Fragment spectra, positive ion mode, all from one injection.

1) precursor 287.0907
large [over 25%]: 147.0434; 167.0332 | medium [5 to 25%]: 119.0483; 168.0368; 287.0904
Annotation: Level 2: Sakuranetin | C16H14O5 | [M+H]+ | COc1cc(O)c2c(c1)OC(c1ccc(O)cc1)CC2=O. Compound class: Flavonoids. Retention time: 5.7 min.
Assigned peaks: m/z 119.0483 C8H7O+; m/z 147.0434 C9H7O2+; m/z 167.0332 C8H7O4+; m/z 287.0904 C16H15O5+ precursor

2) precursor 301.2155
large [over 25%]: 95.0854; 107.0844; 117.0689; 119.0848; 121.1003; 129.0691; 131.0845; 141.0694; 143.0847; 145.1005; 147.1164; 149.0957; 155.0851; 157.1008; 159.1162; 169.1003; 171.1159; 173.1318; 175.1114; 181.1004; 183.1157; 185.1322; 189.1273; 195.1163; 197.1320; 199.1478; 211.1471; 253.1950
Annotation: The ion is C20H29O2+. Confidence 1.00. Retention time: 5.7 min.
Assigned peaks: m/z 95.0854 C7H11+; m/z 107.0844 C8H11+; m/z 117.0689 C9H9+; m/z 119.0848 C9H11+; m/z 121.1003 C9H13+; m/z 129.0691 C10H9+; m/z 131.0845 C10H11+; m/z 141.0694 C11H9+; m/z 143.0847 C11H11+; m/z 145.1005 C11H13+; m/z 147.1164 C11H15+; m/z 149.0957 C10H13O+; m/z 155.0851 C12H11+; m/z 157.1008 C12H13+; m/z 159.1162 C12H15+; m/z 169.1003 C13H13+; m/z 171.1159 C13H15+; m/z 173.1318 C13H17+; m/z 175.1114 C12H15O+; m/z 183.1157 C14H15+; m/z 185.1322 C14H17+; m/z 189.1273 C13H17O+; m/z 197.1320 C15H17+; m/z 199.1478 C15H19+; m/z 211.1471 C16H19+; m/z 253.1950 C19H25+

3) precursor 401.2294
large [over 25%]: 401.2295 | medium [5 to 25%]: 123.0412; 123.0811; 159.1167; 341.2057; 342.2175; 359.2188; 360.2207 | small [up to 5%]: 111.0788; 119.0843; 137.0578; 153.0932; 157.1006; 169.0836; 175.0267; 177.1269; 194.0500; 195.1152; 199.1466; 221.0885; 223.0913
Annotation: The ion is C22H34NaO5+. Confidence 0.91. Retention time: 5.7 min.
Assigned peaks: m/z 119.0843 C9H11+; m/z 157.1006 C12H13+; m/z 159.1167 C12H15+; m/z 169.0836 C7H14NaO3+; m/z 177.1269 C12H17O+; m/z 195.1152 C15H15+; m/z 199.1466 C15H19+; m/z 341.2057 C20H30NaO3+; m/z 342.2175 C22H30O3+•; m/z 359.2188 C20H32NaO4+; m/z 401.2295 C22H34NaO5+ precursor

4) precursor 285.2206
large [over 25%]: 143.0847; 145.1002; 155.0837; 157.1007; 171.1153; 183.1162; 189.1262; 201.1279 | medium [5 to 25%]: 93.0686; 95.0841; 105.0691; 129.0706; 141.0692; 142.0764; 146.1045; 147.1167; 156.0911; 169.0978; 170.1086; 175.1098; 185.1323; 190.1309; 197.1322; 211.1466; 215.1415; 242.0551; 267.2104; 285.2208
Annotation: The ion is C20H29O+. Confidence 1.00. Retention time: 5.9 min.
Assigned peaks: m/z 93.0686 C7H9+; m/z 95.0841 C7H11+; m/z 105.0691 C8H9+; m/z 141.0692 C11H9+; m/z 142.0764 C11H10+•; m/z 143.0847 C11H11+; m/z 145.1002 C11H13+; m/z 147.1167 C11H15+; m/z 157.1007 C12H13+; m/z 170.1086 C13H14+•; m/z 171.1153 C13H15+; m/z 183.1162 C14H15+; m/z 185.1323 C14H17+; m/z 189.1262 C13H17O+; m/z 197.1322 C15H17+; m/z 211.1466 C16H19+; m/z 215.1415 C15H19O+; m/z 267.2104 C20H27+; m/z 285.2208 C20H29O+ precursor

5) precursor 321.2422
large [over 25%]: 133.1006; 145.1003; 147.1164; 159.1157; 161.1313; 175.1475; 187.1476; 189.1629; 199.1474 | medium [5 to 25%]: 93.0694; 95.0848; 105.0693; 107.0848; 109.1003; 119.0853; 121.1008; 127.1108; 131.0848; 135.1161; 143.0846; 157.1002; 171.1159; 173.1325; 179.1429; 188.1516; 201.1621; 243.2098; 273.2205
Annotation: The ion is C20H33O3+. Confidence 1.00. Retention time: 6.0 min.
Assigned peaks: m/z 93.0694 C7H9+; m/z 95.0848 C7H11+; m/z 105.0693 C8H9+; m/z 107.0848 C8H11+; m/z 109.1003 C8H13+; m/z 119.0853 C9H11+; m/z 121.1008 C9H13+; m/z 127.1108 C8H15O+; m/z 131.0848 C10H11+; m/z 133.1006 C10H13+; m/z 135.1161 C10H15+; m/z 143.0846 C11H11+; m/z 145.1003 C11H13+; m/z 147.1164 C11H15+; m/z 157.1002 C12H13+; m/z 159.1157 C12H15+; m/z 161.1313 C12H17+; m/z 171.1159 C13H15+; m/z 173.1325 C13H17+; m/z 175.1475 C13H19+; m/z 179.1429 C12H19O+; m/z 187.1476 C14H19+; m/z 189.1629 C14H21+; m/z 201.1621 C15H21+; m/z 243.2098 C18H27+; m/z 273.2205 C19H29O+

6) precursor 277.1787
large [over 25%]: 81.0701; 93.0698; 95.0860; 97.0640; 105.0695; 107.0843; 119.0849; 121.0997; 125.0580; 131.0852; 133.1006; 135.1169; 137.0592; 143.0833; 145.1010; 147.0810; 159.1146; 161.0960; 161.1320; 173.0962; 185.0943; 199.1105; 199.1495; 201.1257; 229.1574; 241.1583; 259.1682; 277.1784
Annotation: The ion is C17H25O3+. Confidence 0.99. Retention time: 6.1 min.
Assigned peaks: m/z 81.0701 C6H9+; m/z 93.0698 C7H9+; m/z 95.0860 C7H11+; m/z 97.0640 C6H9O+; m/z 105.0695 C8H9+; m/z 107.0843 C8H11+; m/z 119.0849 C9H11+; m/z 121.0997 C9H13+; m/z 131.0852 C10H11+; m/z 133.1006 C10H13+; m/z 135.1169 C10H15+; m/z 145.1010 C11H13+; m/z 161.0960 C11H13O+; m/z 161.1320 C12H17+; m/z 173.0962 C12H13O+; m/z 199.1105 C14H15O+; m/z 201.1257 C14H17O+; m/z 229.1574 C16H21O+; m/z 241.1583 C17H21O+; m/z 259.1682 C17H23O2+; m/z 277.1784 C17H25O3+ precursor

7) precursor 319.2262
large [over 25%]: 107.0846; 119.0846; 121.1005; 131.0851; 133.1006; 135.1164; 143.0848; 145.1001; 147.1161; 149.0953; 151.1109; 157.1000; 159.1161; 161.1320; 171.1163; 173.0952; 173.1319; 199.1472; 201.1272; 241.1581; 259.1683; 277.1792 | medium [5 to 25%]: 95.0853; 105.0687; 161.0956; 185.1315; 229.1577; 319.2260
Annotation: The ion is C20H31O3+. Confidence 1.00. Retention time: 6.2 min.
Assigned peaks: m/z 95.0853 C7H11+; m/z 105.0687 C8H9+; m/z 107.0846 C8H11+; m/z 119.0846 C9H11+; m/z 121.1005 C9H13+; m/z 131.0851 C10H11+; m/z 133.1006 C10H13+; m/z 135.1164 C10H15+; m/z 143.0848 C11H11+; m/z 145.1001 C11H13+; m/z 147.1161 C11H15+; m/z 149.0953 C10H13O+; m/z 151.1109 C10H15O+; m/z 157.1000 C12H13+; m/z 159.1161 C12H15+; m/z 161.0956 C11H13O+; m/z 161.1320 C12H17+; m/z 171.1163 C13H15+; m/z 173.0952 C12H13O+; m/z 173.1319 C13H17+; m/z 185.1315 C14H17+; m/z 199.1472 C15H19+; m/z 201.1272 C14H17O+; m/z 229.1577 C16H21O+; m/z 241.1581 C17H21O+; m/z 259.1683 C17H23O2+; m/z 277.1792 C17H25O3+; m/z 319.2260 C20H31O3+ precursor

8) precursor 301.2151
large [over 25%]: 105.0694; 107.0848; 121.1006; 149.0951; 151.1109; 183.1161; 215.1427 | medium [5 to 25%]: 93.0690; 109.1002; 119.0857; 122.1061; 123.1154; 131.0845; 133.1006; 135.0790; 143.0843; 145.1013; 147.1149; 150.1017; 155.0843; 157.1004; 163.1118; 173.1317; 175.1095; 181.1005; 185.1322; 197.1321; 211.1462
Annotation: The ion is C20H29O2+. Confidence 1.00. Retention time: 6.2 min.
Assigned peaks: m/z 93.0690 C7H9+; m/z 105.0694 C8H9+; m/z 107.0848 C8H11+; m/z 109.1002 C8H13+; m/z 119.0857 C9H11+; m/z 121.1006 C9H13+; m/z 123.1154 C9H15+; m/z 131.0845 C10H11+; m/z 133.1006 C10H13+; m/z 135.0790 C9H11O+; m/z 143.0843 C11H11+; m/z 145.1013 C11H13+; m/z 149.0951 C10H13O+; m/z 151.1109 C10H15O+; m/z 155.0843 C12H11+; m/z 157.1004 C12H13+; m/z 163.1118 C11H15O+; m/z 173.1317 C13H17+; m/z 183.1161 C14H15+; m/z 185.1322 C14H17+; m/z 197.1321 C15H17+; m/z 211.1462 C16H19+; m/z 215.1427 C15H19O+

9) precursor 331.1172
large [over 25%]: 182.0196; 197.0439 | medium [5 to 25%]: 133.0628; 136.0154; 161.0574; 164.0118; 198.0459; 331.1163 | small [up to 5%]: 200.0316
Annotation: Likely formula C18H18O6 ([M+H]+, ion C18H19O6+). Confidence 1.00. Retention time: 6.2 min.
Assigned peaks: m/z 182.0196 C8H6O5+•; m/z 197.0439 C9H9O5+; m/z 331.1163 C18H19O6+ precursor
Ranked candidates for C18H18O6 [M+H]+: hamiltone a, COc1ccc(C2CC(=O)c3c(cc(OC)c(O)c3OC)O2)cc1 0.23; 3',6'-dihydroxy-2',4,4'-trimethoxy-chalcone, COc1ccc(C=CC(=O)c2c(O)cc(OC)c(O)c2OC)cc1 0.03; COc1ccc(C2CC(=O)c3c(cc(OC)c(OC)c3O)O2)cc1 0.03; none of these 0.71

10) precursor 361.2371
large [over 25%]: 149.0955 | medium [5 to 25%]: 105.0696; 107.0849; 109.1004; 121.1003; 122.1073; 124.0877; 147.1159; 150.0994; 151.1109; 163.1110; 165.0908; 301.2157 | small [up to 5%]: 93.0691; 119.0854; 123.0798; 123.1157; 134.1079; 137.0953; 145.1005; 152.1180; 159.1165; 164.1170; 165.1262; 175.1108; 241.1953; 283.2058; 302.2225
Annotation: Likely formula C22H32O4 ([M+H]+, ion C22H33O4+). Confidence 0.89. Retention time: 6.4 min.
Assigned peaks: m/z 93.0691 C7H9+; m/z 105.0696 C8H9+; m/z 107.0849 C8H11+; m/z 109.1004 C8H13+; m/z 121.1003 C9H13+; m/z 123.1157 C9H15+; m/z 137.0953 C9H13O+; m/z 147.1159 C11H15+; m/z 149.0955 C10H13O+; m/z 151.1109 C10H15O+; m/z 163.1110 C11H15O+; m/z 165.0908 C10H13O2+; m/z 175.1108 C12H15O+; m/z 283.2058 C20H27O+; m/z 301.2157 C20H29O2+

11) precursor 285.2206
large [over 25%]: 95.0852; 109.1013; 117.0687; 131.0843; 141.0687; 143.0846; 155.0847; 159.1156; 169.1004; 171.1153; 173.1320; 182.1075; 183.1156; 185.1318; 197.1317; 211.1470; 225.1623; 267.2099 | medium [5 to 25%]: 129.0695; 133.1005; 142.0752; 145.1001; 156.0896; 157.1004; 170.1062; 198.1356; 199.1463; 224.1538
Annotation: The ion is C20H29O+. Likely class: Prenol lipids. Confidence 1.00. Retention time: 6.4 min.
Assigned peaks: m/z 95.0852 C7H11+; m/z 109.1013 C8H13+; m/z 117.0687 C9H9+; m/z 129.0695 C10H9+; m/z 131.0843 C10H11+; m/z 133.1005 C10H13+; m/z 141.0687 C11H9+; m/z 143.0846 C11H11+; m/z 145.1001 C11H13+; m/z 155.0847 C12H11+; m/z 157.1004 C12H13+; m/z 159.1156 C12H15+; m/z 169.1004 C13H13+; m/z 171.1153 C13H15+; m/z 173.1320 C13H17+; m/z 182.1075 C14H14+•; m/z 183.1156 C14H15+; m/z 185.1318 C14H17+; m/z 197.1317 C15H17+; m/z 199.1463 C15H19+; m/z 211.1470 C16H19+; m/z 224.1538 C17H20+•; m/z 225.1623 C17H21+; m/z 267.2099 C20H27+

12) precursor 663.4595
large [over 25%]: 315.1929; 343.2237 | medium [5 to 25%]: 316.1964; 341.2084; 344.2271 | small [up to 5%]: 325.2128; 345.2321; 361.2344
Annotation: The ion is C40H64NaO6+. Confidence 1.00. Retention time: 6.7 min.

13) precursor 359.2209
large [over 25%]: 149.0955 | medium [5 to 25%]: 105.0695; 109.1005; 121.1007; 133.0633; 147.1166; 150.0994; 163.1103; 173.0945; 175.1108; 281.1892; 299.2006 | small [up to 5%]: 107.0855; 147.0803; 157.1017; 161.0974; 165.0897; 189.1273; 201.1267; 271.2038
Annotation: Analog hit: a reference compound | CC(C)C1=CC2=CCC3C(C)(C(=O)O)CCCC3(C)C2CC1=O | [M+H]+ | delta +42.0106 | +C2H2O. 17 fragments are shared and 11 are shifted. Ion C22H31O4+, neutral C22H30O4. Treat the relationship as a lead only. Retention time: 7.0 min.
Assigned peaks: m/z 105.0695 C8H9+; m/z 107.0855 C8H11+; m/z 109.1005 C8H13+; m/z 121.1007 C9H13+; m/z 133.0633 C9H9O+; m/z 147.0803 C10H11O+; m/z 147.1166 C11H15+; m/z 149.0955 C10H13O+; m/z 163.1103 C11H15O+; m/z 173.0945 C12H13O+; m/z 175.1108 C12H15O+; m/z 189.1273 C13H17O+; m/z 201.1267 C14H17O+; m/z 271.2038 C19H27O+

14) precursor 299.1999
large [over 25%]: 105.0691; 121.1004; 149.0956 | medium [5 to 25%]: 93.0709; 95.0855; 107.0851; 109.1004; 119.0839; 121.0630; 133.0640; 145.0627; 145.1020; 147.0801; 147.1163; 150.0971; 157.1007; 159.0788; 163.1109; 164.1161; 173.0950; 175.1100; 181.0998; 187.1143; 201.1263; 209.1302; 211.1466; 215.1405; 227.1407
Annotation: The ion is C20H27O2+. Confidence 0.99. Retention time: 7.0 min.
Assigned peaks: m/z 95.0855 C7H11+; m/z 105.0691 C8H9+; m/z 107.0851 C8H11+; m/z 109.1004 C8H13+; m/z 121.1004 C9H13+; m/z 133.0640 C9H9O+; m/z 147.0801 C10H11O+; m/z 147.1163 C11H15+; m/z 149.0956 C10H13O+; m/z 157.1007 C12H13+; m/z 159.0788 C11H11O+; m/z 163.1109 C11H15O+; m/z 173.0950 C12H13O+; m/z 175.1100 C12H15O+; m/z 181.0998 C14H13+; m/z 201.1263 C14H17O+; m/z 209.1302 C16H17+; m/z 211.1466 C16H19+; m/z 227.1407 C16H19O+

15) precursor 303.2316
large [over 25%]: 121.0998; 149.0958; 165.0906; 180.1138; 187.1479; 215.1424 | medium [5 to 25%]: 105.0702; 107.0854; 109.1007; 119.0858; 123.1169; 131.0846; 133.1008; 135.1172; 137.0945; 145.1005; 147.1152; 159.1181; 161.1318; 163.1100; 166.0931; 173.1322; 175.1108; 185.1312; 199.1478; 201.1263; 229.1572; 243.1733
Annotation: The ion is C20H31O2+. Confidence 1.00. Retention time: 7.3 min.
Assigned peaks: m/z 105.0702 C8H9+; m/z 107.0854 C8H11+; m/z 109.1007 C8H13+; m/z 119.0858 C9H11+; m/z 121.0998 C9H13+; m/z 123.1169 C9H15+; m/z 131.0846 C10H11+; m/z 133.1008 C10H13+; m/z 135.1172 C10H15+; m/z 137.0945 C9H13O+; m/z 145.1005 C11H13+; m/z 149.0958 C10H13O+; m/z 161.1318 C12H17+; m/z 163.1100 C11H15O+; m/z 165.0906 C10H13O2+; m/z 173.1322 C13H17+; m/z 175.1108 C12H15O+; m/z 180.1138 C11H16O2+•; m/z 185.1312 C14H17+; m/z 187.1479 C14H19+; m/z 199.1478 C15H19+; m/z 201.1263 C14H17O+; m/z 215.1424 C15H19O+; m/z 229.1572 C16H21O+; m/z 243.1733 C17H23O+

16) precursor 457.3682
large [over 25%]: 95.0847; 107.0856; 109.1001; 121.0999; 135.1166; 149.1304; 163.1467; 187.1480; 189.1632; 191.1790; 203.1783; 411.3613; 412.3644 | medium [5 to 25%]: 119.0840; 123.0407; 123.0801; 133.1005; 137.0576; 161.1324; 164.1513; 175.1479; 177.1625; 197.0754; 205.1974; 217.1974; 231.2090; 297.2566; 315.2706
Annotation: Likely formula C30H48O3 ([M+H]+, ion C30H49O3+). Likely class: Prenol lipids. Confidence 0.93. Retention time: 8.3 min.
Assigned peaks: m/z 95.0847 C7H11+; m/z 107.0856 C8H11+; m/z 109.1001 C8H13+; m/z 121.0999 C9H13+; m/z 123.0801 C8H11O+; m/z 133.1005 C10H13+; m/z 135.1166 C10H15+; m/z 161.1324 C12H17+; m/z 163.1467 C12H19+; m/z 175.1479 C13H19+; m/z 177.1625 C13H21+; m/z 187.1480 C14H19+; m/z 189.1632 C14H21+; m/z 191.1790 C14H23+; m/z 203.1783 C15H23+; m/z 231.2090 C17H27+; m/z 297.2566 C22H33+; m/z 411.3613 C29H47O+
Ranked candidates for C30H48O3 [M+H]+: Oleanolic acid, CC1(C)CCC2(C(=O)O)CCC3(C)C(=CCC4C5(C)CCC(O)C(C)(C)C5CCC43C)C2C1 0.30; Ursolic acid, CC1CCC2(C(=O)O)CCC3(C)C(=CCC4C5(C)CCC(O)C(C)(C)C5CCC43C)C2C1C 0.15; CC(C)=C1CCC2(C(=O)O)CCC3(C)C(CCC4C5(C)CCC(O)C(C)(C)C5CCC43C)C12 0.08; 28-oxoallobetulin, CC1(C)CCC23CCC4(C)C(CCC5C6(C)CCC(O)C(C)(C)C6CCC54C)C2C1OC3=O 0.04; Maprounic acid, CC1(C)CCC2(C(=O)O)CC=C3C(C)(CCC4C3(C)CCC3C(C)(C)C(O)CCC43C)C2C1 0.03; none of these 0.40

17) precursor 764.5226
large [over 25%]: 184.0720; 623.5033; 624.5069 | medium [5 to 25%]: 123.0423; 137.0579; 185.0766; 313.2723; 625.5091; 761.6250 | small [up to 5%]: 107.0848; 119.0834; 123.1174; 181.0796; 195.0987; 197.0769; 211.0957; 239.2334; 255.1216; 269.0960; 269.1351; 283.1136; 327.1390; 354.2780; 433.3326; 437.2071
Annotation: The ion is C43H75NO8P+. Likely class: Glycerophospholipids. Confidence 0.99. Retention time: 8.4 min.
Assigned peaks: m/z 184.0720 C5H15NO4P+; m/z 211.0957 C11H15O4+; m/z 313.2723 C19H37O3+; m/z 354.2780 C24H36NO+; m/z 623.5033 C41H67O4+

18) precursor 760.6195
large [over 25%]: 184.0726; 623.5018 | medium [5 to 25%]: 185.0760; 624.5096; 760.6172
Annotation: Level 3: PC O-35:1 | C43H86NO7P | [M+H]+. Only the total of carbons and double bonds is known. Retention time: 8.6 min.
Assigned peaks: m/z 184.0726 C5H15NO4P+; m/z 623.5018 C34H72O7P+; m/z 760.6172 C43H87NO7P+ precursor

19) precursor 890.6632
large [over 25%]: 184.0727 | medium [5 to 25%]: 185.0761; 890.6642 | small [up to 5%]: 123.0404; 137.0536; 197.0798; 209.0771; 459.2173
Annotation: PC 44:6, C52H92NO8P, [M+H]+; phosphatidylcholine by its class-specific fragments. Sum composition; the individual chains are not resolved. Retention time: 8.8 min.
Assigned peaks: m/z 184.0727 C5H15NO4P+; m/z 890.6642 C52H93NO8P+ precursor

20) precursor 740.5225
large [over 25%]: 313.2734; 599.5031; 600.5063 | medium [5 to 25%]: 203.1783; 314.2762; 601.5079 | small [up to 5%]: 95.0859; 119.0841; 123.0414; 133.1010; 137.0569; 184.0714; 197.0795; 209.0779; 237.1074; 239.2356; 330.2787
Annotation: PE 36:4, C41H74NO8P, [M+H]+; phosphatidylethanolamine by its class-specific fragments. Retention time: 9.2 min.
Assigned peaks: m/z 95.0859 C7H11+; m/z 133.1010 C10H13+; m/z 197.0795 C10H13O4+; m/z 203.1783 C15H23+; m/z 313.2734 C19H37O3+; m/z 330.2787 C22H36NO+; m/z 599.5031 C39H67O4+

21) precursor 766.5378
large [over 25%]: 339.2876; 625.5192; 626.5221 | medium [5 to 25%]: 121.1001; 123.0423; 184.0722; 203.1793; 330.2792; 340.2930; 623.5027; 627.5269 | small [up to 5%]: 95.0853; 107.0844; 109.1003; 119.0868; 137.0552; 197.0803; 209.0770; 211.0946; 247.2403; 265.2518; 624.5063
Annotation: The ion is C43H77NO8P+. Likely class: Glycerophospholipids. Confidence 0.99. Retention time: 9.4 min.
Assigned peaks: m/z 95.0853 C7H11+; m/z 121.1001 C9H13+; m/z 184.0722 C5H15NO4P+; m/z 197.0803 C10H13O4+; m/z 203.1793 C15H23+; m/z 265.2518 C18H33O+; m/z 330.2792 C22H36NO+; m/z 339.2876 C21H39O3+; m/z 623.5027 C41H67O4+; m/z 625.5192 C41H69O4+

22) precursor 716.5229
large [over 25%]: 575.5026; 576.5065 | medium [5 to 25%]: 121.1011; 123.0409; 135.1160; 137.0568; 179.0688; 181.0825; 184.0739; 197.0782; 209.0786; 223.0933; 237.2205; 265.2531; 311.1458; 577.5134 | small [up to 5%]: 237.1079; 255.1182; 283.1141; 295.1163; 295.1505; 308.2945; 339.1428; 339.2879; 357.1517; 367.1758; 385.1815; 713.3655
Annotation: The ion is C39H75NO8P+. Likely class: Glycerophospholipids. Confidence 1.00. Retention time: 9.6 min.
Assigned peaks: m/z 121.1011 C9H13+; m/z 135.1160 C10H15+; m/z 179.0688 C10H11O3+; m/z 184.0739 C12H10NO+; m/z 209.0786 C11H13O4+; m/z 237.2205 C16H29O+; m/z 265.2531 C18H33O+; m/z 575.5026 C37H67O4+; m/z 577.5134 C37H69O4+

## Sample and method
Source given for the study: Homo sapiens
Acquired on: maXis
Material: oregano
Method: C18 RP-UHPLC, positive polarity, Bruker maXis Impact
Extract: ethanol
Project: CIAO C18-LC-MS/MS Positive Polarity
